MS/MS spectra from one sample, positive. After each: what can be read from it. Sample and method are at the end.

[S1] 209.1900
S (>20%): 85.101 [C6H13+], 95.086 [C7H11+], 117.959, 125.096 [C8H13O+ loss of C6H12], 135.117 [C10H15+ loss of C4H10O], 153.127 [C10H17O+ loss of C4H8], 209.189 [C14H25O+ precursor]
M (5-20%): 57.070 [C4H9+], 69.070 [C5H9+], 81.070 [C6H9+], 82.029, 83.049 [C5H7O+], 83.086 [C6H11+], 85.065 [C5H9O+], 93.070 [C7H9+], 97.065 [C6H9O+], 107.085 [C8H11+], 109.101 [C8H13+], 111.080 [C7H11O+ loss of C7H14], 121.101 [C9H13+ loss of C5H12O], 145.017, 149.132 [C11H17+ loss of C3H8O], 158.986, 163.028, 167.143 [C11H19O+ loss of C3H6], 191.179 [C14H23+ loss of H2O]
W (<5%): 55.055 [C4H7+], 135.970
Which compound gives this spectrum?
Composition C14H25O+; not identified further. Estimated probability 1.00. RT 145 s.
Structure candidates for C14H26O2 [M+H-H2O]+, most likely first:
2,4,7,9-Tetramethyl-5-decyne-4,7-diol, CC(C)CC(C)(O)C#CC(C)(O)CC(C)C (30%)
something else (70%)

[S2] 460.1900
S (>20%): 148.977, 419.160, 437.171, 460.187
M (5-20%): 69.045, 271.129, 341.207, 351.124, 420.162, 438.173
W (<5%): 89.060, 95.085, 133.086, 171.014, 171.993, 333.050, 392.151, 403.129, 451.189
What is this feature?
Unknown. RT 148 s.

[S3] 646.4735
S (>20%): 71.086 [C5H11+], 89.060 [C4H9O2+], 133.086 [C6H13O3+]
M (5-20%): 57.070 [C4H9+], 59.050, 73.065 [C4H9O+], 85.101 [C6H13+], 87.044 [C4H7O2+], 117.091 [C6H13O2+], 177.112 [C8H17O4+], 215.201 [C13H27O2+]
W (<5%): 127.148 [C9H19+], 259.227 [C15H31O3+]
What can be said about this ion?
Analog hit: Polidocanol | CCCCCCCCCCCCOCCOCCOCCOCCOCCOCCOCCOCCOCCO | [M+NH4]+ | delta +46.0055 | +CH2O2. 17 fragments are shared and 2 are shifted. So [M+NH4]+ of C31H64O12. The link is tentative. RT 148 s.

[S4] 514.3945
S (>20%): 71.086 [C5H11+], 89.060 [C4H9O2+], 133.086 [C6H13O3+]
M (5-20%): 57.070 [C4H9+], 73.065 [C4H9O+], 85.101 [C6H13+], 87.044 [C4H7O2+], 177.112 [C8H17O4+], 215.201 [C13H27O2+]
W (<5%): 117.091 [C6H13O2+], 127.148, 259.227, 371.227, 497.369
What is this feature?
C25H56NO9+; most likely C25H52O9 as [M+NH4]+. No structure assigned. Likely class: Organooxygen compounds. Estimated probability 0.96. RT 149 s.
Structure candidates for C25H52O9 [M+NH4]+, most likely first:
CCCCCCCCCOCCOCCOCCOCCOCCOCCOCCOCCO (46%)
CC(C)CCCCCCOCCOCCOCCOCCOCCOCCOCCOCCO (in silico) (3%)
something else (51%)

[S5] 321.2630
S (>20%): 71.086 [C5H11+], 85.101 [C6H13+], 89.060, 133.086
M (5-20%): 57.070 [C4H9+], 69.045, 107.070 [C4H11O3+], 177.112, 195.123 [C8H19O5+]
W (<5%): 69.070 [C5H9+], 73.065, 81.070, 83.086, 95.085 [C7H11+], 109.101, 121.101, 146.982, 151.096
Identity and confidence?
C17H37O5+; most likely C17H36O5 as [M+H]+. No structure assigned. Estimated probability 0.96. RT 150 s.
Structure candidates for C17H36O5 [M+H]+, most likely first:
2-[2-[2-(2-nonoxyethoxy)ethoxy]ethoxy]ethanol, CCCCCCCCCOCCOCCOCCOCCO (30%)
2-[2-[2-[2-(7-methyloctoxy)ethoxy]ethoxy]ethoxy]ethanol, CC(C)CCCCCCOCCOCCOCCOCCO (4%)
something else (66%)

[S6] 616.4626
S (>20%): 71.086 [C5H11+], 85.101 [C6H13+], 89.060 [C4H9O2+], 133.086 [C6H13O3+]
M (5-20%): 57.070 [C4H9+], 73.065 [C4H9O+], 87.044 [C4H7O2+], 117.091 [C6H13O2+], 177.112 [C8H17O4+], 229.002, 229.216 [C14H29O2+]
W (<5%): 99.117 [C7H15+], 141.164, 221.138 [C10H21O5+]
What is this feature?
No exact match. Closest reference: Polidocanol, CCCCCCCCCCCCOCCOCCOCCOCCOCCOCCOCCOCCOCCO ([M+NH4]+ 600.4681), shifted by +15.9949 (+O). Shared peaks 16, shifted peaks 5. So [M+NH4]+ of C30H62O11. Likely change: an extra oxygen (hydroxylated or oxidized form). The scaffold is a hypothesis. RT 153 s.

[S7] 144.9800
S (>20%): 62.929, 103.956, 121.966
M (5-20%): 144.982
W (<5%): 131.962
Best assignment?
No confident match or formula. RT 153 s.

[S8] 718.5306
S (>20%): 57.070 [C4H9+], 71.086 [C5H11+], 85.101 [C6H13+], 89.060 [C4H9O2+], 133.086 [C6H13O3+]
M (5-20%): 59.050 [C3H7O+], 73.065 [C4H9O+], 87.044 [C4H7O2+], 117.091 [C6H13O2+], 130.086, 177.112 [C8H17O4+]
W (<5%): 69.070, 73.029, 83.086, 97.101 [C7H13+], 99.117, 131.070, 243.232 [C15H31O2+]
What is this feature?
C35H76NO13+; most likely C35H72O13 as [M+NH4]+. No structure assigned. Estimated probability 0.99. RT 156 s.
Structure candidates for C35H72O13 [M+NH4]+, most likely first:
CCCCCCCCCCCOCCOCCOCCOCCOCCOCCOCCOCCOCCOCCOCCOCCO (48%)
something else (52%)

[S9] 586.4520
S (>20%): 57.070 [C4H9+], 89.060 [C4H9O2+], 133.086 [C6H13O3+], 161.060 [C10H9O2+], 177.128 [C12H17O+], 217.122 [C14H17O2+], 218.126
M (5-20%): 71.086 [C5H11+], 73.065 [C4H9O+], 85.101 [C6H13+], 87.044 [C4H7O2+], 117.091 [C6H13O2+], 121.065 [C8H9O+], 162.063, 177.112 [C8H17O4+], 207.102 [C12H15O3+], 261.148 [C16H21O3+], 263.164 [C16H23O3+]
W (<5%): 99.117, 243.232, 262.152
Annotation?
C29H64NO10+; most likely C29H60O10 as [M+NH4]+. No structure assigned. Estimated probability 0.98. RT 156 s.
Structure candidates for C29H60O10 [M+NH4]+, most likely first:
CCCCCCCCCCCOCCOCCOCCOCCOCCOCCOCCOCCOCCO (45%)
something else (55%)

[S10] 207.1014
S (>20%): 87.044 [C4H7O2+], 121.065 [C8H9O+ loss of C4H6O2]
M (5-20%): 111.117, 115.964, 189.164
W (<5%): 69.070 [C5H9+], 95.086, 109.101, 122.068
Which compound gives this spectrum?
Composition C12H15O3+; not identified further. Estimated probability 1.00. RT 157 s.

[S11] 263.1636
S (>20%): 177.127 [C12H17O+ loss of C4H6O2]
M (5-20%): 87.044 [C4H7O2+], 171.014, 178.131
W (<5%): 81.071, 95.086, 153.003, 161.096 [C11H13O+], 172.014
Annotation?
Composition C16H23O3+; not identified further. Estimated probability 0.99. RT 157 s.

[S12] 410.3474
S (>20%): 57.070 [C4H9+], 71.086 [C5H11+], 85.101 [C6H13+], 89.060, 133.086, 145.043, 239.149 [C10H23O6+], 369.125
M (5-20%): 67.055 [C5H7+], 69.045, 69.070 [C5H9+], 81.070 [C6H9+], 83.086 [C6H11+], 95.016, 95.086 [C7H11+], 97.101 [C7H13+], 109.101 [C8H13+], 166.078, 177.112, 370.129, 393.322 [C21H45O6+ loss of NH3]
W (<5%): 55.055 [C4H7+], 73.065, 87.044, 99.117, 123.117, 195.123 [C8H19O5+], 261.067
Identity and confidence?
C21H48NO6+; most likely C21H44O6 as [M+NH4]+. No structure assigned. Estimated probability 0.93. RT 158 s.
Structure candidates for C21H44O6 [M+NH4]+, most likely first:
2-[2-[2-[2-(2-undecoxyethoxy)ethoxy]ethoxy]ethoxy]ethanol, CCCCCCCCCCCOCCOCCOCCOCCOCCO (44%)
CCCCCCCC(C)CCOCCOCCOCCOCCOCCO (7%)
CCCCCCC(C)CCCOCCOCCOCCOCCOCCO (5%)
CCCCCCCCC(C)COCCOCCOCCOCCOCCO (5%)
CC(C)CCCCCCCCOCCOCCOCCOCCOCCO (4%)
something else (35%)

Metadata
MS platform: Q Exactive
This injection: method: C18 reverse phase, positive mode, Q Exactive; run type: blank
Study: ONR Primary - plasma
